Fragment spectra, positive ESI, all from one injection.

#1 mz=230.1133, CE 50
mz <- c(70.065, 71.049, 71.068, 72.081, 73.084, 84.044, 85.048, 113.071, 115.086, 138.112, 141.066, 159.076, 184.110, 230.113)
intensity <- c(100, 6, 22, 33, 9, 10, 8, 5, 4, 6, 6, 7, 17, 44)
assignment <- c("C4H8N+ (C5H8N2O4 lost)", "C4H7O+ (C5H9N3O3 lost)", NA, "C4H10N+ (C5H6N2O4 lost)", NA, "C4H6NO+ (C5H10N2O3 lost)", NA, "C5H9N2O+ (C4H7NO3 lost)", "C5H11N2O+ (C4H5NO3 lost)", NA, "C6H9N2O2+ (C3H7NO2 lost)", "C6H11N2O3+ (C3H5NO lost)", NA, "C9H16N3O4+ precursor")
Assignment: C9H16N3O4+; most likely C9H15N3O4 as [M+H]+. No structure assigned. Estimated probability 0.81. Observed at 9.5 min.

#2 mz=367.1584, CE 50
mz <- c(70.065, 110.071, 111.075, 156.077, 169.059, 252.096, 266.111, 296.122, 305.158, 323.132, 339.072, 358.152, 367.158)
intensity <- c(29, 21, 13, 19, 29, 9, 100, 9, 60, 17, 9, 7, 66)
assignment <- c("C4H8N+", "C5H8N3+", NA, "C6H10N3O2+", "C5H10N2NaO3+ (C9H14N2O3 lost)", "C9H15N3NaO4+ (C5H9NO2 lost)", "C10H17N3NaO4+ (C4H7NO2 lost)", "C11H19N3NaO5+ (C3H5NO lost)", "C13H22N4NaO3+ (CH2O3 lost)", "C12H20N4NaO5+ (C2H4O lost)", NA, NA, "C14H24N4NaO6+ precursor")
Assignment: C14H24N4NaO6+; most likely C14H24N4O6 as [M+Na]+. No structure assigned. Class: Polypeptides. Estimated probability 0.97. Observed at 9.5 min.

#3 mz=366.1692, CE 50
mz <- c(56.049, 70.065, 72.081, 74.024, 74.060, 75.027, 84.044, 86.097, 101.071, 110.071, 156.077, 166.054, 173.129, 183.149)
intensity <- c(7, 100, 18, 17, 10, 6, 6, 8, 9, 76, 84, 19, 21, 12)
assignment <- c("C3H6N+", "C4H8N+", "C4H10N+", "C2H4NO2+", "C3H8NO+", NA, "C4H6NO+", "C5H12N+", "C4H9N2O+", "C5H8N3+", "C6H10N3O2+", "C5H12NO3S+", "C8H17N2O2+ (C6H11NO4S lost)", "C10H19N2O+ (C4H9NO5S lost)")
Assignment: C14H28N3O6S+; most likely C14H27N3O6S as [M+H]+. No structure assigned. Class: Polypeptides. Estimated probability 0.97. Observed at 9.5 min.
Ranked candidates for C14H27N3O6S [M+H]+: CC(C)C(NC(=O)C(N)C(C)O)C(=O)NC(CCS(C)=O)C(=O)O (in silico) (18%); other (82%)

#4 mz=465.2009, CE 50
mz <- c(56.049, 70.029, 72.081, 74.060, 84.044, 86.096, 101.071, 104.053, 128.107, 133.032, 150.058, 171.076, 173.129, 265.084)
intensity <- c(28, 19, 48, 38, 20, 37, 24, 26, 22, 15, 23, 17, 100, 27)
assignment <- c("C3H6N+", "C3H4NO+", "C4H10N+", "C3H8NO+", "C4H6NO+", "C5H12N+", "C4H9N2O+", "C4H10NS+", "C7H14NO+", "C5H9O2S+", "C5H12NO2S+", "C7H11N2O3+", "C8H17N2O2+", "C9H17N2O5S+")
Assignment: C18H33N4O8S+; most likely C18H32N4O8S as [M+H]+. No structure assigned. Class: Carboxylic acids and derivatives. Estimated probability 0.98. Observed at 9.5 min.
Ranked candidates for C18H32N4O8S [M+H]+: CSCCC(NC(=O)C(CC(=O)O)NC(=O)C(NC(=O)C(N)C(C)O)C(C)C)C(=O)O (in silico) (6%); CSCCC(NC(=O)CC(NC(=O)C(NC(=O)C(N)C(C)O)C(C)C)C(=O)O)C(=O)O (in silico) (5%); other (89%)

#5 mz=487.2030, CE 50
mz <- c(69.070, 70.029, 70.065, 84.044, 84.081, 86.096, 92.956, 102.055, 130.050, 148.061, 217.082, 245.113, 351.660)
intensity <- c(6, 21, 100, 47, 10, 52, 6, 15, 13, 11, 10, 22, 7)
assignment <- c("C5H9+", "C3H4NO+", "C4H8N+", "C4H6NO+", "C5H10N+", "C5H12N+", NA, "C4H8NO2+", "C5H8NO3+", "C5H10NO4+", "C8H13N2O5+", "C10H17N2O5+", NA)
Assignment: C20H31N4O10+; most likely C20H30N4O10 as [M+H]+. No structure assigned. Estimated probability 0.95. Observed at 9.5 min.
Ranked candidates for C20H30N4O10 [M+H]+: CCC(C)C(NC(=O)C1CCC(=O)N1)C(=O)NC(CC(=O)O)C(=O)NC(CCC(=O)O)C(=O)O (in silico) (7%); CC(C)CC(NC(=O)C1CCC(=O)N1)C(=O)NC(CC(=O)O)C(=O)NC(CCC(=O)O)C(=O)O (in silico) (5%); other (88%)

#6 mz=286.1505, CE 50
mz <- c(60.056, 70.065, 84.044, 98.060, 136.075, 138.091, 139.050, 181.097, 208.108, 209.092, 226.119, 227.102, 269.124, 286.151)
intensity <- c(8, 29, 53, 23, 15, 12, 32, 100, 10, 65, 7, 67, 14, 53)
assignment <- c(NA, "C4H8N+", "C4H6NO+", "C5H8NO+ (C6H12N4O3 lost)", "C8H10NO+ (C3H10N4O3 lost)", "C8H12NO+ (C3H8N4O3 lost)", "C6H7N2O2+ (C5H13N3O2 lost)", "C9H13N2O2+ (C2H7N3O2 lost)", "C10H14N3O2+ (CH6N2O2 lost)", "C10H13N2O3+ (CH7N3O lost)", "C10H16N3O3+ (CH4N2O lost)", "C10H15N2O4+ (CH5N3 lost)", "C11H17N4O4+ (NH3 lost)", "C11H20N5O4+ precursor")
Assignment: Composition C11H20N5O4+; not identified further. Class: Carboxylic acids and derivatives. Estimated probability 1.00. Observed at 9.5 min.

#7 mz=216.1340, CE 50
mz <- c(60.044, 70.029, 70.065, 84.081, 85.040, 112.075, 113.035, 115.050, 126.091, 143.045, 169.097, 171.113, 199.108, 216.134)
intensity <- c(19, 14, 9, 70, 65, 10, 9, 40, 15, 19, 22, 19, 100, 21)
assignment <- c("C2H6NO+ (C7H12N2O2 lost)", "C3H4NO+ (C6H14N2O2 lost)", "C4H8N+ (C5H10N2O3 lost)", "C5H10N+ (C4H8N2O3 lost)", "C3H5N2O+ (C6H13NO2 lost)", "C6H10NO+ (C3H8N2O2 lost)", "C4H5N2O2+ (C5H13NO lost)", "C4H7N2O2+ (C5H11NO lost)", "C7H12NO+ (C2H6N2O2 lost)", "C5H7N2O3+ (C4H11N lost)", "C8H13N2O2+ (CH5NO lost)", "C8H15N2O2+ (CH3NO lost)", "C9H15N2O3+ (NH3 lost)", "C9H18N3O3+ precursor")
Assignment: Composition C9H18N3O3+; not identified further. Estimated probability 0.99. Observed at 9.5 min.

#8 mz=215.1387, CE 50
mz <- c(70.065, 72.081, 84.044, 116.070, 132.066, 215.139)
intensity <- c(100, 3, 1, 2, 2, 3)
assignment <- c("C4H8N+ (C6H11NO3 lost)", NA, NA, NA, NA, "C10H19N2O3+ precursor")
Assignment: Composition C10H19N2O3+; not identified further. Class: Carboxylic acids and derivatives. Possibly formed in the source. Estimated probability 1.00. Observed at 9.5 min.

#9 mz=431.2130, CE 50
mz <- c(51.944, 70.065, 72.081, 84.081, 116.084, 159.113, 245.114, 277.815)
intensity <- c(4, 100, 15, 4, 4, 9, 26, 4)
assignment <- c(NA, "C4H8N+", "C4H10N+", "C5H10N+", NA, "C7H15N2O2+", "C10H17N2O5+ (C8H14N2O3 lost)", NA)
Assignment: C18H31N4O8+; most likely C18H30N4O8 as [M+H]+. No structure assigned. Estimated probability 1.00. Observed at 9.5 min.
Ranked candidates for C18H30N4O8 [M+H]+: CC(C)C(NC(=O)C(N)CO)C(=O)N1CCCC1C(=O)NC(CCC(=O)O)C(=O)O (in silico) (15%); other (85%)

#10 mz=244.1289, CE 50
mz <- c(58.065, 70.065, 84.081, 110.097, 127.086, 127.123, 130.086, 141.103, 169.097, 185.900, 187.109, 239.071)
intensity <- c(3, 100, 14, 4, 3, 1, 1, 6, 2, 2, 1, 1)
assignment <- c(NA, "C4H8N+ (C6H10N2O4 lost)", "C5H10N+ (C5H8N2O4 lost)", NA, NA, NA, NA, "C7H13N2O+ (C3H5NO3 lost)", NA, NA, NA, NA)
Assignment: Composition C10H18N3O4+; not identified further. Estimated probability 1.00. Observed at 9.5 min.

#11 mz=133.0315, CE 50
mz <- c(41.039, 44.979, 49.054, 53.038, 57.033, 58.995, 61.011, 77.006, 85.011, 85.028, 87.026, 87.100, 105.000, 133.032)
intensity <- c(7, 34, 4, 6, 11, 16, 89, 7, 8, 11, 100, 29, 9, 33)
assignment <- c("C3H5+ (C2H4O2S lost)", "CHS+ (C4H8O2 lost)", NA, "C4H5+ (CH4O2S lost)", "C3H5O+ (C2H4OS lost)", "C2H3S+ (C3H6O2 lost)", "C2H5S+ (C3H4O2 lost)", "C2H5OS+ (C3H4O lost)", "C4H5S+ (CH4O2 lost)", "C4H5O2+ (CH4S lost)", "C4H7S+ (CH2O2 lost)", NA, "C3H5O2S+ (C2H4 lost)", "C5H9O2S+ precursor")
Assignment: Composition C5H9O2S+; not identified further. Estimated probability 1.00. Observed at 9.5 min.

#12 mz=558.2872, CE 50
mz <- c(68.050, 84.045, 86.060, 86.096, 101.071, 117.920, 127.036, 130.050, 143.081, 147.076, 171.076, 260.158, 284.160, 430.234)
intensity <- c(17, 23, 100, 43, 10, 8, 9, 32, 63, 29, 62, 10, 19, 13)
assignment <- c("C4H6N+", "C4H6NO+", "C4H8NO+", "C5H12N+", "C4H9N2O+", NA, NA, "C5H8NO3+", "C6H11N2O2+", "C5H11N2O3+", "C7H11N2O3+", NA, "C13H22N3O4+", NA)
Assignment: C23H40N7O9+; most likely C23H39N7O9 as [M+H]+. No structure assigned. Estimated probability 0.98. Observed at 9.5 min.

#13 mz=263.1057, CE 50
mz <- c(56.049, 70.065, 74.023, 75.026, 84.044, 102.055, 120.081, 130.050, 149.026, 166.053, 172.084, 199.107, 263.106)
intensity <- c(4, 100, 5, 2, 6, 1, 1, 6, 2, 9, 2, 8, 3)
assignment <- c("C3H6N+", "C4H8N+ (C6H11NO4S lost)", "C2H4NO2+ (C8H15NO2S lost)", NA, "C4H6NO+ (C6H13NO3S lost)", NA, NA, "C5H8NO3+ (C5H11NOS lost)", NA, "C5H12NO3S+ (C5H7NO lost)", NA, "C9H15N2O3+ (CH4OS lost)", "C10H19N2O4S+ precursor")
Assignment: C10H19N2O4S+; most likely C10H18N2O4S as [M+H]+. No structure assigned. Class: Carboxylic acids and derivatives. Estimated probability 1.00. Observed at 9.5 min.
Ranked candidates for C10H18N2O4S [M+H]+: CS(=O)CCC(NC(=O)C1CCCN1)C(=O)O (in silico) (21%); other (79%)

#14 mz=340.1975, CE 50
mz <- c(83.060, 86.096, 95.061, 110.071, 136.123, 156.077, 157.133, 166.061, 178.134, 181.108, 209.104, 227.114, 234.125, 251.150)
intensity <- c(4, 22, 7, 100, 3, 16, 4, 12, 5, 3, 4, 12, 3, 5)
assignment <- c(NA, "C5H12N+", "C5H7N2+", "C5H8N3+", NA, "C6H10N3O2+ (C9H16N2O2 lost)", "C8H17N2O+ (C7H9N3O3 lost)", "C7H8N3O2+ (C8H18N2O2 lost)", "C10H16N3+ (C5H10N2O4 lost)", NA, "C9H13N4O2+ (C6H13NO2 lost)", "C9H15N4O3+ (C6H11NO lost)", NA, "C12H19N4O2+ (C3H7NO2 lost)")
Assignment: C15H26N5O4+; most likely C15H25N5O4 as [M+H]+. No structure assigned. Class: Polypeptides. Estimated probability 1.00. Observed at 9.5 min.
Ranked candidates for C15H25N5O4 [M+H]+: CCC(C)C(N)C(=O)NC(Cc1cnc[nH]1)C(=O)NC(C)C(=O)O (46%); CC(C)CC(N)C(=O)NC(Cc1cnc[nH]1)C(=O)NC(C)C(=O)O (4%); other (50%)

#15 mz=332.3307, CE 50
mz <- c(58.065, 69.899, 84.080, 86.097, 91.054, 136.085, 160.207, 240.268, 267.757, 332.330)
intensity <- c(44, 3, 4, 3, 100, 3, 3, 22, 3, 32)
assignment <- c("C3H8N+", NA, NA, NA, "C7H7+", NA, NA, "C16H34N+ (C7H8 lost)", NA, "C23H42N+ precursor")
Assignment: Composition C23H42N+; not identified further. Class: Benzene and substituted derivatives. Estimated probability 1.00. Observed at 9.5 min.

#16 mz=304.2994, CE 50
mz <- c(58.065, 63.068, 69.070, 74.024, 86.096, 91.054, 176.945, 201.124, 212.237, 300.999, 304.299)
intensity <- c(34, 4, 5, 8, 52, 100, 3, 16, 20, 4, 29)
assignment <- c("C3H8N+", NA, "C5H9+", NA, "C5H12N+", "C7H7+", NA, NA, "C14H30N+ (C7H8 lost)", NA, "C21H38N+ precursor")
Assignment: Benzododecinium, CCCCCCCCCCCC[N+](C)(C)Cc1ccccc1 or a close isomer (C21H38N, [M]+). Estimated probability 0.92. Observed at 9.5 min.
Ranked candidates for C21H38N [M]+: Benzododecinium, CCCCCCCCCCCC[N+](C)(C)Cc1ccccc1 (92%); other (8%)

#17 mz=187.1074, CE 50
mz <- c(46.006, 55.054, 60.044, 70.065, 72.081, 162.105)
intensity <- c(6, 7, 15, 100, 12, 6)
assignment <- c(NA, "C4H7+ (C4H8N2O3 lost)", "C2H6NO+ (C6H9NO2 lost)", "C4H8N+ (C4H7NO3 lost)", "C4H10N+ (C4H5NO3 lost)", NA)
Assignment: Composition C8H15N2O3+; not identified further. Class: Carboxylic acids and derivatives. Possibly formed in the source. Estimated probability 1.00. Observed at 9.5 min.

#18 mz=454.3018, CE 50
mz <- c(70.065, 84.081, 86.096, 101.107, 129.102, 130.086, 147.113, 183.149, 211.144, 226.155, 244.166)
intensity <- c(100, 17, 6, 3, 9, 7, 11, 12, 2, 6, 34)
assignment <- c("C4H8N+", "C5H10N+", "C5H12N+", NA, "C6H13N2O+", "C6H12NO2+", "C6H15N2O2+", "C10H19N2O+", NA, "C11H20N3O2+", "C11H22N3O3+")
Assignment: Composition C22H40N5O5+; not identified further. Class: Polypeptides. Estimated probability 1.00. Observed at 9.5 min.

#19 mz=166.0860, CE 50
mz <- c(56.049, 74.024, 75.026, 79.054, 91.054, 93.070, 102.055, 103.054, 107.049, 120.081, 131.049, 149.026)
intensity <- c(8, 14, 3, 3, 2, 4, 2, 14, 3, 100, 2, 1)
assignment <- c(NA, NA, NA, "C6H7+ (C3H5NO2 lost)", "C7H7+ (C2H5NO2 lost)", "C7H9+ (C2H3NO2 lost)", NA, "C8H7+ (CH5NO2 lost)", "C7H7O+ (C2H5NO lost)", "C8H10N+ (CH2O2 lost)", "C9H7O+ (H2O + NH3 lost)", NA)
Assignment: [M+H]+ of Phenylalanine (C9H11NO2); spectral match. NC(Cc1ccccc1)C(=O)O. Belongs to Organic acids and derivatives / Carboxylic acids and derivatives. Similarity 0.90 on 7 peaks. Observed at 9.5 min.

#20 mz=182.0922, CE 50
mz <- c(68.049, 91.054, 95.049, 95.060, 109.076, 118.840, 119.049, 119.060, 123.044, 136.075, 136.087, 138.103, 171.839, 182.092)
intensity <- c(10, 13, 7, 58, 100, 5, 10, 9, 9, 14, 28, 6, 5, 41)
assignment <- c("C4H6N+ (C4H6N2O2 lost)", "C7H7+ (CH5N3O2 lost)", "C6H7O+ (C2H5N3O lost)", "C5H7N2+ (C3H5NO2 lost)", "C6H9N2+ (C2H3NO2 lost)", NA, NA, "C7H7N2+ (CH5NO2 lost)", "C7H7O2+ (CH5N3 lost)", NA, "C7H10N3+ (CH2O2 lost)", "C7H12N3+ (CO2 lost)", NA, "C8H12N3O2+ precursor")
Assignment: C8H12N3O2+; most likely C8H11N3O2 as [M+H]+. No structure assigned. Class: Carboxylic acids and derivatives. Estimated probability 0.99. Observed at 9.5 min.
Ranked candidates for C8H11N3O2 [M+H]+: CC1NC(C(=O)O)Cc2[nH]cnc21 (20%); CC1(C(=O)O)Cc2nc[nH]c2CN1 (10%); CC1(C(=O)O)NCCc2[nH]cnc21 (4%); Cn1cnc2c1CC(C(=O)O)NC2 (3%); other (63%)

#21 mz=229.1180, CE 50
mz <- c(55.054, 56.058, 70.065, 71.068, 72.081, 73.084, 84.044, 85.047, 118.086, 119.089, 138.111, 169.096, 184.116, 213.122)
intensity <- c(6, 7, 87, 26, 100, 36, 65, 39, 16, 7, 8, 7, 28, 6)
assignment <- c("C4H7+ (C6H10N2O4 lost)", NA, "C4H8N+ (C6H9NO4 lost)", NA, "C4H10N+ (C6H7NO4 lost)", NA, "C4H6NO+ (C6H11NO3 lost)", NA, "C5H12NO2+ (C5H5NO2 lost)", NA, NA, "C8H13N2O2+ (C2H4O2 lost)", NA, NA)
Assignment: Composition C10H17N2O4+; not identified further. Estimated probability 0.95. Observed at 9.5 min.

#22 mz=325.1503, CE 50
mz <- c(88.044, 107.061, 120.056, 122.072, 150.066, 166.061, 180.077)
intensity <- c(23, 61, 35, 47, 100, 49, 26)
assignment <- c(NA, "C6H7N2+", "C6H6N3+", "C6H8N3+", "C7H8N3O+ (C7H13NO4 lost)", "C7H8N3O2+ (C7H13NO3 lost)", "C8H10N3O2+ (C6H11NO3 lost)")
Assignment: Composition C14H21N4O5+; not identified further. Estimated probability 0.97. Observed at 9.5 min.

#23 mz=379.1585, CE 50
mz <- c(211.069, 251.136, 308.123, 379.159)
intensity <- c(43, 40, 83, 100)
assignment <- c("C7H12N2NaO4+ (C8H12N2O2 lost)", "C11H20N2NaO3+ (C4H4N2O3 lost)", NA, "C15H24N4NaO6+ precursor")
Assignment: C15H24N4NaO6+; most likely C15H24N4O6 as [M+Na]+. No structure assigned. Another ion of the same compound would help confirm this. Estimated probability 0.93. Observed at 9.5 min.

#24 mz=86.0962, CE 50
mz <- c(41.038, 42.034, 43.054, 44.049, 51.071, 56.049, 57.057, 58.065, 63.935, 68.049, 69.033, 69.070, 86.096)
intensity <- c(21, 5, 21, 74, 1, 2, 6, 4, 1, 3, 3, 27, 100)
assignment <- c("C3H5+ (C2H7N lost)", "C2H4N+ (C3H8 lost)", "C3H7+ (C2H5N lost)", "C2H6N+ (C3H6 lost)", NA, NA, NA, "C3H8N+ (C2H4 lost)", NA, NA, NA, "C5H9+ (NH3 lost)", "C5H12N+ precursor")
Assignment: Composition C5H12N+; not identified further. Estimated probability 1.00. Observed at 9.5 min.

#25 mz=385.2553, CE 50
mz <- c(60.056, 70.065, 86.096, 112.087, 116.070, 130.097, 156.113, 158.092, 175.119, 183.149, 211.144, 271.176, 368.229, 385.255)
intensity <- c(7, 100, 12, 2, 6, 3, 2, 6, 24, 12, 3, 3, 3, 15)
assignment <- c(NA, "C4H8N+", "C5H12N+", NA, "C5H10NO2+", NA, NA, "C6H12N3O2+", "C6H15N4O2+", "C10H19N2O+", NA, NA, NA, "C17H33N6O4+ precursor")
Assignment: C17H33N6O4+; most likely C17H32N6O4 as [M+H]+. No structure assigned. Class: Polypeptides. Estimated probability 1.00. Observed at 9.5 min.
Ranked candidates for C17H32N6O4 [M+H]+: prolylisoleucylarginine, CCC(C)C(NC(=O)C1CCCN1)C(=O)NC(CCCN=C(N)N)C(=O)O (34%); Pro-Leu-Arg, CC(C)CC(NC(=O)C1CCCN1)C(=O)NC(CCCN=C(N)N)C(=O)O (5%); other (61%)

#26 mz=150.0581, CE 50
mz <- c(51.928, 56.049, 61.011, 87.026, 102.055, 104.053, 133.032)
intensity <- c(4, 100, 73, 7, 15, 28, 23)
assignment <- c(NA, "C3H6N+ (C2H6O2S lost)", "C2H5S+ (C3H7NO2 lost)", NA, "C4H8NO2+ (CH4S lost)", "C4H10NS+ (CH2O2 lost)", "C5H9O2S+ (NH3 lost)")
Assignment: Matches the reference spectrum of Methionine. Formula C5H11NO2S, ion [M+H]+, structure CSCCC(N)C(=O)O. Class: Organic acids and derivatives / Carboxylic acids and derivatives. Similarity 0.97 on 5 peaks. Observed at 9.5 min.

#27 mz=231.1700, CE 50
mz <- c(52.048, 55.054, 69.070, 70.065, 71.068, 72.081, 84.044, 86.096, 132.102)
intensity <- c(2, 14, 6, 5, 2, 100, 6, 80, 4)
assignment <- c(NA, "C4H7+ (C7H16N2O3 lost)", "C5H9+ (C6H14N2O3 lost)", "C4H8N+ (C7H15NO3 lost)", NA, "C4H10N+ (C7H13NO3 lost)", "C4H6NO+ (C7H17NO2 lost)", "C5H12N+ (C6H11NO3 lost)", NA)
Assignment: C11H23N2O3+; most likely C11H22N2O3 as [M+H]+. No structure assigned. Class: Carboxylic acids and derivatives. Estimated probability 0.98. Observed at 9.5 min.

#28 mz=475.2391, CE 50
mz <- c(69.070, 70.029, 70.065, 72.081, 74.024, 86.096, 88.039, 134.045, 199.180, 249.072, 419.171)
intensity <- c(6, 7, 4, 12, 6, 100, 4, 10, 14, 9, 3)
assignment <- c("C5H9+", "C3H4NO+", "C4H8N+", "C4H10N+", "C2H4NO2+", "C5H12N+", "C3H6NO2+", "C4H8NO4+", "C11H23N2O+", "C8H13N2O7+", NA)
Assignment: Composition C20H35N4O9+; not identified further. Class: Polypeptides. Estimated probability 1.00. Observed at 9.5 min.

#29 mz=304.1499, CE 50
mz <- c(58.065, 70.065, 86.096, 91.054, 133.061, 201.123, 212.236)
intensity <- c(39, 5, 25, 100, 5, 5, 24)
assignment <- c("C3H8N+", "C4H8N+", "C5H12N+", "C7H7+", "C4H9N2O3+ (C8H13NO3 lost)", "C9H17N2O3+ (C3H5NO3 lost)", NA)
Assignment: C12H22N3O6+; most likely C12H21N3O6 as [M+H]+. No structure assigned. Estimated probability 0.95. Observed at 9.5 min.

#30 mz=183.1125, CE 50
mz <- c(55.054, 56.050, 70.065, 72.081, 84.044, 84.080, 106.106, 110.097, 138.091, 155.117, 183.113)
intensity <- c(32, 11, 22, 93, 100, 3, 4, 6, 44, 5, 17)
assignment <- c("C4H7+ (C5H8N2O2 lost)", "C3H6N+ (C6H9NO2 lost)", "C4H8N+ (C5H7NO2 lost)", "C4H10N+ (C5H5NO2 lost)", "C4H6NO+ (C5H9NO lost)", NA, NA, "C7H12N+ (C2H3NO2 lost)", "C8H12NO+ (CH3NO lost)", NA, "C9H15N2O2+ precursor")
Assignment: Composition C9H15N2O2+; not identified further. Estimated probability 0.99. Observed at 9.5 min.

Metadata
Organism: Escherichia coli
Mass spectrometer: Thermo Orbitrap Exploris 240
Sample metadata: material: culture supernatant; time: 4 h; strain: clinical isolate; dose: 4x MIC
Title: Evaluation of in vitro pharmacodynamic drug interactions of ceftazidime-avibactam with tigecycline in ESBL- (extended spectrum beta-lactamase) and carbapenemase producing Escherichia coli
